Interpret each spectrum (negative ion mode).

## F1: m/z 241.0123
78.9584	81	O3P-
96.9690	31	H2O4P-
241.0107	100	C6H10O8P- (precursor)
ID: Likely formula C6H11O8P ([M-H]-, ion C6H10O8P-). Estimated probability 0.98. It comes off at 70 s. CE 35.
Ranked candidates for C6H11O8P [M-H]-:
  Inositol cyclic phosphate, O=P1(O)OC2C(O)C(O)C(O)C(O)C2O1, p=41%
  O=C1COP(=O)(O)OCC(O)C(O)C1O, p=4%
  O=P1(O)OC2OC(C(O)CO)C(O)C2O1, p=3%
  none of these, p=52%

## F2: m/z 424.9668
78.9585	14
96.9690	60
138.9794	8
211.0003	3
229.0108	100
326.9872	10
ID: No annotation. It comes off at 72 s. CE 35.

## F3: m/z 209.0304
71.0133	8	C3H3O2-
78.9585	33
80.9646	9
87.0082	100	C3H3O3-
96.9690	39
99.0081	11	C4H3O3-
110.9846	6
111.0080	9	C5H3O3- (CH6O5 lost)
129.0185	13	C5H5O4- (CH4O4 lost)
147.0289	11	C5H7O5- (CH2O3 lost)
ID: Likely formula C6H10O8 ([M-H]-, ion C6H9O8-). Estimated probability 0.97. It comes off at 70 s. CE 35.
Ranked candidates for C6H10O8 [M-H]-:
  2-hydroxy-2-(1,2,3-trihydroxypropyl)propanedioic acid, O=C(O)C(O)(C(=O)O)C(O)C(O)CO, p=8%
  O=C(O)C(=O)C(O)C(O)C(O)C(O)O (in silico), p=5%
  none of these, p=87%

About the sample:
Sample origin: Homo sapiens
Instrument: Thermo Fusion Tribrid Orbitrap
This injection: material: colon biopsy; treatment: none (non-IBD control); clinical group: non-IBD control; factor: Control; sample source: Biopsy; chromatography: Reversed phase; ACQUITY UPLC CSH C18 (100 x 1 mm, 1.7 um)
Study: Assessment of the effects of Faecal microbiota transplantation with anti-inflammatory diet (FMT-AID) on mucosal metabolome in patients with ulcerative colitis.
